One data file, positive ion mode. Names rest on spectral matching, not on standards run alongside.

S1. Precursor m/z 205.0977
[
(118.065 8) C8H8N+
(132.081 5) C9H10N+
(144.081 13) C10H10N+
(146.060 83) C9H8NO+
(147.064 9)
(159.092 9) C10H11N2+
(170.060 4) C11H8NO+
(188.071 100) C11H10NO2+
(189.074 13)
]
Level 2: Tryptophan | C11H12N2O2 | [M+H]+ | NC(Cc1c[nH]c2ccccc12)C(=O)O Alternative with the same formula: O=C(O)CNCc1c[nH]c2ccccc12. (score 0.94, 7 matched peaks). RT 1.0 min.

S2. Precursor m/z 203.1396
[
(60.045 6) C2H6NO+
(72.081 53) C4H10N+
(84.081 5) C5H10N+
(86.097 74) C5H12N+
(129.139 6) C7H17N2+
(132.102 100) C6H14NO2+
(133.106 7)
(143.118 16) C7H15N2O+
(186.077 9)
(203.139 8) C9H19N2O3+ (precursor)
]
C9H19N2O3+; most likely C9H18N2O3 as [M+H]+. No structure assigned. Class: Carboxylic acids and derivatives. RT 0.7 min.

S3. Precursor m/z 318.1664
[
(84.045 20) C4H6NO+
(86.097 100) C5H12N+
(102.055 18) C4H8NO2+
(124.040 17) C6H6NO2+
(132.102 66) C6H14NO2+
(141.066 80) C6H9N2O2+
(159.077 95) C6H11N2O3+
(173.129 52) C8H17N2O2+
(187.072 60) C7H11N2O4+
(201.124 19) C9H17N2O3+
]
C13H24N3O6+; most likely C13H23N3O6 as [M+H]+. No structure assigned. RT 0.8 min.

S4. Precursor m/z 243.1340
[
(72.081 100) C4H10N+
(84.045 47) C4H6NO+
(84.081 33) C5H10N+
(86.097 99) C5H12N+
(89.107 34) C4H13N2+
(128.107 48) C7H14NO+
(129.103 21) C6H13N2O+
(132.102 44) C6H14NO2+
(197.129 37) C10H17N2O2+
(243.134 24) C11H19N2O4+ (precursor)
]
Ion formula C11H19N2O4+; adduct and structure open. RT 0.8 min.

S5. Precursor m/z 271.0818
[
(127.039 100) C6H7O3+
(151.039 40) C8H7O3+
(165.055 89) C9H9O3+
(179.071 33) C10H11O3+
(183.066 50) C9H11O4+
(193.050 34) C10H9O4+
(207.066 53) C11H11O4+
(225.076 53) C11H13O5+
(235.060 56) C12H11O5+
(253.071 39) C12H13O6+
]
C12H15O7+ fits the precursor and fragments; [M+H]+ of C12H14O7. Structure not assigned. RT 0.9 min.

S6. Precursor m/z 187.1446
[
(55.935 8)
(72.081 22)
(86.097 100) C5H12N+
(100.076 14)
(128.107 60) C7H14NO+
(132.102 22)
(143.118 21)
(145.134 78) C7H17N2O+
(163.940 10)
(187.145 21) C9H19N2O2+ (precursor)
]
C9H18N2O2, [M+H]+: N-(5-acetamidopentyl)acetamide or an isomer (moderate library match). CC(=O)NCCCCCNC(C)=O. RT 0.9 min.

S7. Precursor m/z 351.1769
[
(72.045 20) C3H6NO+
(84.081 20) C5H10N+
(86.097 72) C5H12N+
(120.081 38) C8H10N+
(132.102 100) C6H14NO2+
(143.118 54) C7H15N2O+
(185.129 27) C9H17N2O2+
(189.124 63) C8H17N2O3+
(231.134 83) C10H19N2O4+
(267.134 38) C13H19N2O4+
]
C14H27N2O8+; most likely C14H26N2O8 as [M+H]+. No structure assigned. RT 0.9 min.

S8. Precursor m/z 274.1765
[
(72.081 42) C4H10N+
(84.081 9) C5H10N+
(86.097 25) C5H12N+
(116.071 8) C5H10NO2+
(118.087 12) C5H12NO2+
(129.103 100) C6H13N2O+
(132.102 8) C6H14NO2+
(144.066 16) C6H10NO3+
(157.097 23) C7H13N2O2+
(161.092 19) C6H13N2O3+
]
C12H24N3O4+; most likely C12H23N3O4 as [M+H]+. No structure assigned. RT 0.8 min.
Possible structures for C12H23N3O4 [M+H]+ (probability): Gly-Val-Val, CC(C)C(NC(=O)C(NC(=O)CN)C(C)C)C(=O)O (0.45); Val-Gly-Val, CC(C)C(N)C(=O)NCC(=O)NC(C(=O)O)C(C)C (0.05); other (0.50)

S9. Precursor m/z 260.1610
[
(84.045 28) C4H6NO+
(84.081 42) C5H10N+
(86.097 100) C5H12N+
(101.071 23) C4H9N2O+
(129.066 18) C5H9N2O2+
(130.087 29) C6H12NO2+
(132.102 64) C6H14NO2+
(197.129 43) C10H17N2O2+
(242.150 22) C11H20N3O3+
(243.134 35) C11H19N2O4+
]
C11H22N3O4+; most likely C11H21N3O4 as [M+H]+. No structure assigned. RT 0.8 min.

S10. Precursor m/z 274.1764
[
(72.081 100) C4H10N+
(84.081 18) C5H10N+
(86.097 40) C5H12N+
(115.087 40) C5H11N2O+
(129.103 42) C6H13N2O+
(132.102 24) C6H14NO2+
(143.082 27) C6H11N2O2+
(157.097 19) C7H13N2O2+
(175.108 20) C7H15N2O3+
(216.123 17) C10H18NO4+
]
C12H24N3O4+; most likely C12H23N3O4 as [M+H]+. No structure assigned. RT 1.0 min.

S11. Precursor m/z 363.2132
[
(72.081 46) C4H10N+
(84.081 23) C5H10N+
(86.097 35) C5H12N+
(96.045 16) C5H6NO+
(145.134 26) C7H17N2O+
(164.107 42) C10H14NO+
(186.124 38)
(200.129 30) C10H18NO3+
(309.181 100) C16H25N2O4+
(310.185 17)
]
C16H31N2O7+; most likely C16H30N2O7 as [M+H]+. No structure assigned. RT 0.9 min.

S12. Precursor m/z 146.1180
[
(60.081 31) C3H10N+
(72.081 65) C4H10N+
(84.045 62) C4H6NO+
(84.081 81) C5H10N+
(86.097 100) C5H12N+
(87.044 51) C4H7O2+
(128.107 36) C7H14NO+
(130.050 25)
(130.087 33) C6H12NO2+
(146.118 81) C7H16NO2+ (precursor)
]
Ion formula C7H16NO2+; adduct and structure open. Class: Carboxylic acids and derivatives. RT 0.9 min.

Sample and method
Source: Homo sapiens
Mass spectrometer: Q Exactive
Study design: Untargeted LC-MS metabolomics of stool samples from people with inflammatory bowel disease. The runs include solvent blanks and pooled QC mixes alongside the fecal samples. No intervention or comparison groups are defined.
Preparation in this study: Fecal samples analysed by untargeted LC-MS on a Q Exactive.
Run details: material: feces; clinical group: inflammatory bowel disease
Project: IBD Stool Samples Metabolomics
